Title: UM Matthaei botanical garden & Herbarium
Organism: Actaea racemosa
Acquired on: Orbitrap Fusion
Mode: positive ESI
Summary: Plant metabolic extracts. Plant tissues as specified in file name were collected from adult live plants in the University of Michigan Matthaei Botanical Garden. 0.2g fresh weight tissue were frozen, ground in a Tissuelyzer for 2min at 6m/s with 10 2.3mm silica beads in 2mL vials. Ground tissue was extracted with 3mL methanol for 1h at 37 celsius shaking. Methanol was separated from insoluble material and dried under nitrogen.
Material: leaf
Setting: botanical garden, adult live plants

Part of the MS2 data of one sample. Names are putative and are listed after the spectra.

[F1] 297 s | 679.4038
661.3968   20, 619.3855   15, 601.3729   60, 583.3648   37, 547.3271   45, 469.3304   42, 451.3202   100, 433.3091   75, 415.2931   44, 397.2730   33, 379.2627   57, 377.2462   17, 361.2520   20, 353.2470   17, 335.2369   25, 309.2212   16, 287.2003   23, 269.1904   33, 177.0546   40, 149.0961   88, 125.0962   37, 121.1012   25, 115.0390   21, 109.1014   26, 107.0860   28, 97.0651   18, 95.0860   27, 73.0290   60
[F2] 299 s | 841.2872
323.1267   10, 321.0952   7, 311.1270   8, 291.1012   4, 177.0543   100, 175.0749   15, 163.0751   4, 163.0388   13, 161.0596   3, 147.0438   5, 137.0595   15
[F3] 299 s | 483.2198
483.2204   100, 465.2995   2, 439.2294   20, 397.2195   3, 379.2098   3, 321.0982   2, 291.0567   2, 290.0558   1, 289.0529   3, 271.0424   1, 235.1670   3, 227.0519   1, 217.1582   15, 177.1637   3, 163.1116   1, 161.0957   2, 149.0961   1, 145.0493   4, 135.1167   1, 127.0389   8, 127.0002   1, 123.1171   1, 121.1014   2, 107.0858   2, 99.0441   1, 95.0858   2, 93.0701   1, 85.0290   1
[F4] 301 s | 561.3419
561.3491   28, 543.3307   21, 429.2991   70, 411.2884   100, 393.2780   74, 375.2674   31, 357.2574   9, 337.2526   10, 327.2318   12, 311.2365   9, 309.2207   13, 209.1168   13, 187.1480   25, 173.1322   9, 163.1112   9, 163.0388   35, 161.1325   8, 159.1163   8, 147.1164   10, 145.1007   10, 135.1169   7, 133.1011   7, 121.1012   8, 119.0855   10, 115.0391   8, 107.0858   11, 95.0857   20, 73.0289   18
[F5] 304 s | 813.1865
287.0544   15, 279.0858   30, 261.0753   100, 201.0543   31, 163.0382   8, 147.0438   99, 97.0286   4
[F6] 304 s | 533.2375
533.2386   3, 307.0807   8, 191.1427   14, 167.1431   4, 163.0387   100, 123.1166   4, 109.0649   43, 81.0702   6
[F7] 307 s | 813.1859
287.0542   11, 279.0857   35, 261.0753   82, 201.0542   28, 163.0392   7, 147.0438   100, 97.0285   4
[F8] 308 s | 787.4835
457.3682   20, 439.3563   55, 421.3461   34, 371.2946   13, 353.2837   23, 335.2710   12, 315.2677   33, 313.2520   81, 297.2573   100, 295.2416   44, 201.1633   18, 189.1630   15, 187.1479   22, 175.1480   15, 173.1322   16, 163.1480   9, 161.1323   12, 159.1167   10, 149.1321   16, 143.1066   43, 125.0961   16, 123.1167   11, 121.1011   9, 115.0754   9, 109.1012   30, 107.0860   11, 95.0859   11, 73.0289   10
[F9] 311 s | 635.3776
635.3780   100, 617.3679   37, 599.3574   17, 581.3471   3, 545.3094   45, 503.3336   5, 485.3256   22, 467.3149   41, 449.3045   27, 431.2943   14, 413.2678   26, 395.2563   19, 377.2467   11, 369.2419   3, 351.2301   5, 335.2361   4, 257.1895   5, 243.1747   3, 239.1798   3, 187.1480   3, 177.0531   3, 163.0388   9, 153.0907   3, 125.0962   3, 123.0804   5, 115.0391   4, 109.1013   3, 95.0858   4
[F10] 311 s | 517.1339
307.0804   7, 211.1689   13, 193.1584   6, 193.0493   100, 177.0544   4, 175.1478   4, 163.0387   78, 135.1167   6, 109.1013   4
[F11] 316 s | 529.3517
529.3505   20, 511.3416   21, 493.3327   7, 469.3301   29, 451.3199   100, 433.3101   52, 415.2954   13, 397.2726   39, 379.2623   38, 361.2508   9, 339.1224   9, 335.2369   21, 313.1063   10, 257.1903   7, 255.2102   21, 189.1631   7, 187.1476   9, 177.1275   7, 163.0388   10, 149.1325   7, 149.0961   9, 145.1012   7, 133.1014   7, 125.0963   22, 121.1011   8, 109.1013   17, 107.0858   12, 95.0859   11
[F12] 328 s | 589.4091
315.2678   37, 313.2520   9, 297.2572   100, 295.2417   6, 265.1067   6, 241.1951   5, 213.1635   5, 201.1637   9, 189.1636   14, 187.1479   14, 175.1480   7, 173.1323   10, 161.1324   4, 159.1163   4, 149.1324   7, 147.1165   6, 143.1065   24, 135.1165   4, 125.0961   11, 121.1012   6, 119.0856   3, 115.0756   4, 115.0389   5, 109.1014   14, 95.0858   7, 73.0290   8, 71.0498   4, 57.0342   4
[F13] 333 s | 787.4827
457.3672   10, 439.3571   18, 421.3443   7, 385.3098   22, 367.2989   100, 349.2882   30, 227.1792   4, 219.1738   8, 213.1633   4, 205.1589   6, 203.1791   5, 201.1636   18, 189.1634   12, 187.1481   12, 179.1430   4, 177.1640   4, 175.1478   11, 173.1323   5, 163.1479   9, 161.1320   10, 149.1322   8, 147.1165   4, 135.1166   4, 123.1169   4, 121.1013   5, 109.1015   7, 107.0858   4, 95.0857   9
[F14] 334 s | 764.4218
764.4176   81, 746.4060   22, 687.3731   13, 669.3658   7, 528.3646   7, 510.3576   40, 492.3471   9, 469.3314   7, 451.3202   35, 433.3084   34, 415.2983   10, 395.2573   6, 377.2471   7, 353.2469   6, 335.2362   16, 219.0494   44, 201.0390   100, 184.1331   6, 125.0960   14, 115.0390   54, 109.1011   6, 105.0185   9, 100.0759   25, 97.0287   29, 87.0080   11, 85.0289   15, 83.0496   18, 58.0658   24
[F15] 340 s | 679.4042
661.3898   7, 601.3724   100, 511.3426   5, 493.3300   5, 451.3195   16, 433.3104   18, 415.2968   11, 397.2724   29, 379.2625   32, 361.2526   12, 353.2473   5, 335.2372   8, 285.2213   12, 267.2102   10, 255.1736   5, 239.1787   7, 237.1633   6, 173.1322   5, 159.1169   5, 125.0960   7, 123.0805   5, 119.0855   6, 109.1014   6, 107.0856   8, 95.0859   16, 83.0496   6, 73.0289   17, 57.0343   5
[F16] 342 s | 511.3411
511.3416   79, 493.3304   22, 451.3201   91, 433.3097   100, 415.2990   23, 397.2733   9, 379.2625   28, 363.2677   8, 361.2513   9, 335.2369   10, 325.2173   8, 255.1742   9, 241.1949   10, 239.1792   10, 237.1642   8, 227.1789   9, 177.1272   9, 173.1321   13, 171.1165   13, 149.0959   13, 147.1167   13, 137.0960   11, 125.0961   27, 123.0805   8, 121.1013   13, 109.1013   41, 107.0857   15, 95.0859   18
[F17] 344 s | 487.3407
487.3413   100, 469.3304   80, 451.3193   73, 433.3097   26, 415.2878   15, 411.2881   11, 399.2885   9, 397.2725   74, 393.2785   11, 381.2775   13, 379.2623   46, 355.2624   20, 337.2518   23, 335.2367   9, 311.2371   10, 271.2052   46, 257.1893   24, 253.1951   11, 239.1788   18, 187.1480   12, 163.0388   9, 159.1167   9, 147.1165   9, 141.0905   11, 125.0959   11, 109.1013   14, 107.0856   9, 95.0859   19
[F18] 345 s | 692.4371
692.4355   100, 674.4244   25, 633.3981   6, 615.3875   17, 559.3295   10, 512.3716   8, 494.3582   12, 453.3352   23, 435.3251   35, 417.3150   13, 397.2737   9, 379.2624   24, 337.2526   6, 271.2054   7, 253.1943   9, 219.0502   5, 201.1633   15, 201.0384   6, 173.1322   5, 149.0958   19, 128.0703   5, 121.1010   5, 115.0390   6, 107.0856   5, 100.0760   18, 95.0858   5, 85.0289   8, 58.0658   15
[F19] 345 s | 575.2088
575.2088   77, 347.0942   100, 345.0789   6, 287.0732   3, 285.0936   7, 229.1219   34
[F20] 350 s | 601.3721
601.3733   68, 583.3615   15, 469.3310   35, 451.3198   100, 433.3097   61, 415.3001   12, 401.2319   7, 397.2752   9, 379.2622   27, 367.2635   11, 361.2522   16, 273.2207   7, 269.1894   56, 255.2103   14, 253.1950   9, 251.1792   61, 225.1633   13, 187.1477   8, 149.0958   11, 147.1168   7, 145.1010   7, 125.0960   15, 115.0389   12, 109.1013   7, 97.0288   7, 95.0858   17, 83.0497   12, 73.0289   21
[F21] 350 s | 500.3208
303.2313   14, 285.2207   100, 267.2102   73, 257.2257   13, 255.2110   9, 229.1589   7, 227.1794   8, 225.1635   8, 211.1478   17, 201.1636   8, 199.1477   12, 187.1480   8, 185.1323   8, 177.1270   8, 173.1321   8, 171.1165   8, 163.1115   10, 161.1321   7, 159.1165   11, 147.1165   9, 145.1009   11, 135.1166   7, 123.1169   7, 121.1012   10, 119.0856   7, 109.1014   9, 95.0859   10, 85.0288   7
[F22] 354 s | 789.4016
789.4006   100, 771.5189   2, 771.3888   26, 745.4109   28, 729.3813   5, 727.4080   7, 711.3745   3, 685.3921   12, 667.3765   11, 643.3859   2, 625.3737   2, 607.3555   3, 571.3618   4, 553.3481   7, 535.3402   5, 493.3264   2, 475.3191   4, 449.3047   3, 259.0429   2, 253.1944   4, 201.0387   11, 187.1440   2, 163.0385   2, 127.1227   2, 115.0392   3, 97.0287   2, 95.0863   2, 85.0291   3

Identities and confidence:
F1 (679.4038): C37H59O11+; most likely C37H58O11 as [M+H]+. No structure assigned. Class: Steroids and steroid derivatives. Confidence 0.95.
Peak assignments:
  73.0290 C3H5O2+
  95.0860 C7H11+
  97.0651 C6H9O+
  107.0860 C8H11+
  109.1014 C8H13+
  115.0390 C5H7O3+
  125.0962 C8H13O+
  149.0961 C10H13O+
  177.0546 C10H9O3+
  269.1904 C19H25O+
  287.2003 C19H27O2+
  309.2212 C22H29O+
  335.2369 C24H31O+
  353.2470 C24H33O2+
  361.2520 C26H33O+
  379.2627 C26H35O2+
  397.2730 C26H37O3+
  451.3202 C30H43O3+
  469.3304 C30H45O4+
  547.3271 C31H47O8+
  583.3648 C35H51O7+
  601.3729 C35H53O8+
  619.3855 C35H55O9+
  661.3968 C37H57O10+
F2 (841.2872): Composition C42H49O18+; not identified further.
Peak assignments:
  137.0595 C8H9O2+
  147.0438 C9H7O2+
  163.0388 C9H7O3+
  175.0749 C11H11O2+
  177.0543 C10H9O3+
  291.1012 C19H15O3+
  311.1270 C19H19O4+
  323.1267 C20H19O4+
F3 (483.2198): C22H36NaO10+; most likely C22H36O10 as [M+Na]+. No structure assigned. Confidence 0.99.
Peak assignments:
  85.0290 C4H5O2+
  93.0701 C7H9+
  95.0858 C7H11+
  99.0441 C5H7O2+
  107.0858 C8H11+
  123.1171 C9H15+
  127.0002 C3H4NaO4+
  127.0389 C6H7O3+
  135.1167 C10H15+
  145.0493 C6H9O4+
  149.0961 C10H13O+
  161.0957 C11H13O+
  163.1116 C11H15O+
  177.1637 C13H21+
  217.1582 C15H21O+
  227.0519 C8H12NaO6+
  235.1670 C13H24NaO2+
  271.0424 C9H12NaO8+
  289.0529 C9H14NaO9+
  379.2098 C19H32NaO6+
  397.2195 C19H34NaO7+
  439.2294 C21H36NaO8+
  483.2204 C22H36NaO10+ (precursor)
F4 (561.3419): Composition C32H49O8+; not identified further. Class: Steroids and steroid derivatives.
Peak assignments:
  73.0289 C3H5O2+
  95.0857 C7H11+
  107.0858 C8H11+
  115.0391 C5H7O3+
  119.0855 C9H11+
  133.1011 C10H13+
  135.1169 C10H15+
  145.1007 C11H13+
  147.1164 C11H15+
  159.1163 C12H15+
  161.1325 C12H17+
  163.0388 C9H7O3+
  163.1112 C11H15O+
  173.1322 C13H17+
  187.1480 C14H19+
  209.1168 C12H17O3+
  309.2207 C22H29O+
  311.2365 C22H31O+
  327.2318 C22H31O2+
  337.2526 C24H33O+
  393.2780 C27H37O2+
  411.2884 C27H39O3+
  429.2991 C27H41O4+
  543.3307 C32H47O7+
  561.3491 C32H49O8+ (precursor)
F5 (813.1865): Unknown.
F6 (533.2375): Composition C28H37O10+; not identified further.
Peak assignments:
  81.0702 C6H9+
  109.0649 C7H9O+
  163.0387 C9H7O3+
  191.1427 C13H19O+
  307.0807 C15H15O7+
  533.2386 C28H37O10+ (precursor)
F7 (813.1859): No annotation.
F8 (787.4835): C41H71O14+; most likely C41H70O14 as [M+H]+. No structure assigned. Confidence 0.98.
Peak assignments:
  73.0289 C3H5O2+
  95.0859 C7H11+
  107.0860 C8H11+
  109.1012 C8H13+
  115.0754 C6H11O2+
  123.1167 C9H15+
  125.0961 C8H13O+
  143.1066 C8H15O2+
  149.1321 C11H17+
  159.1167 C12H15+
  161.1323 C12H17+
  163.1480 C12H19+
  173.1322 C13H17+
  175.1480 C13H19+
  187.1479 C14H19+
  189.1630 C14H21+
  201.1633 C15H21+
  295.2416 C22H31+
  297.2573 C22H33+
  313.2520 C22H33O+
  315.2677 C22H35O+
  353.2837 C25H37O+
  371.2946 C25H39O2+
  421.3461 C30H45O+
  439.3563 C30H47O2+
  457.3682 C30H49O3+
F9 (635.3776): C35H55O10+; most likely C35H54O10 as [M+H]+. No structure assigned. Confidence 0.92.
Peak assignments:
  95.0858 C7H11+
  109.1013 C8H13+
  115.0391 C5H7O3+
  123.0804 C8H11O+
  125.0962 C8H13O+
  153.0907 C9H13O2+
  163.0388 C9H7O3+
  187.1480 C14H19+
  239.1798 C18H23+
  243.1747 C17H23O+
  257.1895 C18H25O+
  335.2361 C24H31O+
  369.2419 C24H33O3+
  413.2678 C26H37O4+
  467.3149 C30H43O4+
  485.3256 C30H45O5+
  545.3094 C31H45O8+
  581.3471 C35H49O7+
  599.3574 C35H51O8+
  617.3679 C35H53O9+
  635.3780 C35H55O10+ (precursor)
F10 (517.1339): C25H25O12+; most likely C25H24O12 as [M+H]+. No structure assigned.
Peak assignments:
  109.1013 C8H13+
  135.1167 C10H15+
  163.0387 C9H7O3+
  175.1478 C13H19+
  193.0493 C10H9O4+
  307.0804 C15H15O7+
Candidates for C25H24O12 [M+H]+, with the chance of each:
  COc1cc2ccc(=O)oc2cc1OC1OC(COC(=O)C=Cc2ccc(O)c(O)c2)C(O)C(O)C1O (in silico) 13%
  something else 87%
F11 (529.3517): Composition C32H49O6+; not identified further.
Peak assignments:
  95.0859 C7H11+
  107.0858 C8H11+
  109.1013 C8H13+
  125.0963 C8H13O+
  133.1014 C10H13+
  145.1012 C11H13+
  149.0961 C10H13O+
  149.1325 C11H17+
  163.0388 C9H7O3+
  177.1275 C12H17O+
  187.1476 C14H19+
  189.1631 C14H21+
  255.2102 C19H27+
  257.1903 C18H25O+
  335.2369 C24H31O+
  379.2623 C26H35O2+
  397.2726 C26H37O3+
  433.3101 C30H41O2+
  451.3199 C30H43O3+
  469.3301 C30H45O4+
  493.3327 C32H45O4+
  511.3416 C32H47O5+
  529.3505 C32H49O6+ (precursor)
F12 (589.4091): Composition C35H57O7+; not identified further.
Peak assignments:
  73.0290 C3H5O2+
  95.0858 C7H11+
  109.1014 C8H13+
  115.0389 C5H7O3+
  115.0756 C6H11O2+
  125.0961 C8H13O+
  135.1165 C10H15+
  143.1065 C8H15O2+
  147.1165 C11H15+
  149.1324 C11H17+
  161.1324 C12H17+
  173.1323 C13H17+
  175.1480 C13H19+
  187.1479 C14H19+
  189.1636 C14H21+
  201.1637 C15H21+
  213.1635 C16H21+
  241.1951 C18H25+
  265.1067 C14H17O5+
  295.2417 C22H31+
  297.2572 C22H33+
  313.2520 C22H33O+
  315.2678 C22H35O+
F13 (787.4827): C41H71O14+; most likely C41H70O14 as [M+H]+. No structure assigned. Confidence 0.93.
Peak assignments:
  95.0857 C7H11+
  107.0858 C8H11+
  109.1015 C8H13+
  123.1169 C9H15+
  147.1165 C11H15+
  149.1322 C11H17+
  161.1320 C12H17+
  163.1479 C12H19+
  173.1323 C13H17+
  175.1478 C13H19+
  179.1430 C12H19O+
  187.1481 C14H19+
  189.1634 C14H21+
  201.1636 C15H21+
  203.1791 C15H23+
  205.1589 C14H21O+
  213.1633 C16H21+
  219.1738 C15H23O+
  227.1792 C17H23+
  349.2882 C26H37+
  367.2989 C26H39O+
  385.3098 C26H41O2+
  439.3571 C30H47O2+
  457.3672 C30H49O3+
F14 (764.4218): Composition C40H62NO13+; not identified further. This ion alone may not settle the call.
Peak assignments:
  83.0496 C5H7O+
  85.0289 C4H5O2+
  87.0080 C3H3O3+
  97.0287 C5H5O2+
  105.0185 C3H5O4+
  109.1011 C8H13+
  115.0390 C5H7O3+
  125.0960 C8H13O+
  184.1331 C10H18NO2+
  201.0390 C8H9O6+
  219.0494 C8H11O7+
  335.2362 C24H31O+
  353.2469 C24H33O2+
  377.2471 C26H33O2+
  395.2573 C26H35O3+
  415.2983 C30H39O+
  433.3084 C30H41O2+
  451.3202 C30H43O3+
  469.3314 C30H45O4+
  492.3471 C32H46NO3+
  510.3576 C32H48NO4+
  669.3658 C38H53O10+
  687.3731 C38H55O11+
  764.4176 C40H62NO13+ (precursor)
F15 (679.4042): C37H59O11+; most likely C37H58O11 as [M+H]+. No structure assigned.
Peak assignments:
  57.0343 C3H5O+
  73.0289 C3H5O2+
  83.0496 C5H7O+
  95.0859 C7H11+
  107.0856 C8H11+
  109.1014 C8H13+
  119.0855 C9H11+
  123.0805 C8H11O+
  125.0960 C8H13O+
  159.1169 C12H15+
  173.1322 C13H17+
  237.1633 C18H21+
  239.1787 C18H23+
  255.1736 C18H23O+
  267.2102 C20H27+
  285.2213 C20H29O+
  335.2372 C24H31O+
  353.2473 C24H33O2+
  361.2526 C26H33O+
  379.2625 C26H35O2+
  397.2724 C26H37O3+
  451.3195 C30H43O3+
  511.3426 C32H47O5+
  601.3724 C35H53O8+
F16 (511.3411): Composition C32H47O5+; not identified further. Confidence 1.00.
Peak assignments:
  95.0859 C7H11+
  107.0857 C8H11+
  109.1013 C8H13+
  123.0805 C8H11O+
  125.0961 C8H13O+
  137.0960 C9H13O+
  147.1167 C11H15+
  149.0959 C10H13O+
  171.1165 C13H15+
  173.1321 C13H17+
  177.1272 C12H17O+
  227.1789 C17H23+
  237.1642 C18H21+
  239.1792 C18H23+
  241.1949 C18H25+
  255.1742 C18H23O+
  325.2173 C22H29O2+
  335.2369 C24H31O+
  361.2513 C26H33O+
  363.2677 C26H35O+
  379.2625 C26H35O2+
  397.2733 C26H37O3+
  415.2990 C30H39O+
  433.3097 C30H41O2+
  451.3201 C30H43O3+
  493.3304 C32H45O4+
  511.3416 C32H47O5+ (precursor)
F17 (487.3407): Composition C30H47O5+; not identified further. Confidence 1.00.
Peak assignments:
  95.0859 C7H11+
  107.0856 C8H11+
  109.1013 C8H13+
  125.0959 C8H13O+
  141.0905 C8H13O2+
  147.1165 C11H15+
  159.1167 C12H15+
  163.0388 C9H7O3+
  187.1480 C14H19+
  239.1788 C18H23+
  253.1951 C19H25+
  257.1893 C18H25O+
  271.2052 C19H27O+
  311.2371 C22H31O+
  337.2518 C24H33O+
  355.2624 C24H35O2+
  381.2775 C26H37O2+
  393.2785 C27H37O2+
  397.2725 C26H37O3+
  399.2885 C26H39O3+
  411.2881 C27H39O3+
  433.3097 C30H41O2+
  451.3193 C30H43O3+
  469.3304 C30H45O4+
  487.3413 C30H47O5+ (precursor)
F18 (692.4371): Ion formula probably C38H62NO10+. Confidence 0.84.
Peak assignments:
  85.0289 C4H5O2+
  95.0858 C7H11+
  107.0856 C8H11+
  115.0390 C5H7O3+
  149.0958 C10H13O+
  173.1322 C13H17+
  201.1633 C15H21+
  219.0502 C8H11O7+
  253.1943 C19H25+
  271.2054 C19H27O+
  337.2526 C24H33O+
  379.2624 C26H35O2+
  397.2737 C26H37O3+
  435.3251 C30H43O2+
  453.3352 C30H45O3+
  494.3582 C29H50O6+•
  615.3875 C36H55O8+
  633.3981 C36H57O9+
  674.4244 C38H60NO9+
  692.4355 C38H62NO10+ (precursor)
F19 (575.2088): C27H36NaO12+; most likely C27H36O12 as [M+Na]+. No structure assigned. Confidence 0.99.
Peak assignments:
  229.1219 C15H17O2+
  285.0936 C11H18NaO7+
  345.0789 C12H18NaO10+
  347.0942 C12H20NaO10+
  575.2088 C27H36NaO12+ (precursor)
F20 (601.3721): Composition C35H53O8+; not identified further. Confidence 0.99.
Peak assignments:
  73.0289 C3H5O2+
  83.0497 C5H7O+
  95.0858 C7H11+
  97.0288 C5H5O2+
  109.1013 C8H13+
  115.0389 C5H7O3+
  125.0960 C8H13O+
  145.1010 C11H13+
  147.1168 C11H15+
  149.0958 C10H13O+
  187.1477 C14H19+
  225.1633 C17H21+
  251.1792 C19H23+
  253.1950 C19H25+
  255.2103 C19H27+
  269.1894 C19H25O+
  273.2207 C19H29O+
  361.2522 C26H33O+
  367.2635 C25H35O2+
  379.2622 C26H35O2+
  397.2752 C26H37O3+
  401.2319 C24H33O5+
  433.3097 C30H41O2+
  451.3198 C30H43O3+
  469.3310 C30H45O4+
  583.3615 C35H51O7+
  601.3733 C35H53O8+ (precursor)
F21 (500.3208): Ion C26H46NO8+; neutral C26H42O8, RDBE 6; structure open.
Peak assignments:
  85.0288 C4H5O2+
  95.0859 C7H11+
  109.1014 C8H13+
  119.0856 C9H11+
  123.1169 C9H15+
  135.1166 C10H15+
  145.1009 C11H13+
  147.1165 C11H15+
  159.1165 C12H15+
  161.1321 C12H17+
  163.1115 C11H15O+
  171.1165 C13H15+
  173.1321 C13H17+
  177.1270 C12H17O+
  185.1323 C14H17+
  187.1480 C14H19+
  199.1477 C15H19+
  201.1636 C15H21+
  211.1478 C16H19+
  225.1635 C17H21+
  227.1794 C17H23+
  229.1589 C16H21O+
  255.2110 C19H27+
  257.2257 C19H29+
  267.2102 C20H27+
  303.2313 C20H31O2+
F22 (789.4016): C40H62NaO14+; most likely C40H62O14 as [M+Na]+. No structure assigned. Class: Steroids and steroid derivatives.
Peak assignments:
  85.0291 C4H5O2+
  95.0863 C7H11+
  97.0287 C5H5O2+
  115.0392 C5H7O3+
  163.0385 C9H7O3+
  201.0387 C8H9O6+
  253.1944 C19H25+
  259.0429 C8H12NaO8+
  553.3481 C32H50NaO6+
  643.3859 C37H55O9+
  729.3813 C38H58NaO12+
  745.4109 C39H62NaO12+
  789.4006 C40H62NaO14+ (precursor)
Candidates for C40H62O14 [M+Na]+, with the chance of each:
  CC(=O)OC(C1CC(C)C2C(O)(O1)C(O)C1(C)C3CCC4C(C)(C)C(OC5OCC(O)C(O)C5OC(=O)CC(=O)O)CCC45CC35CCC21C)C(C)(C)O (in silico) 12%
  something else 88%
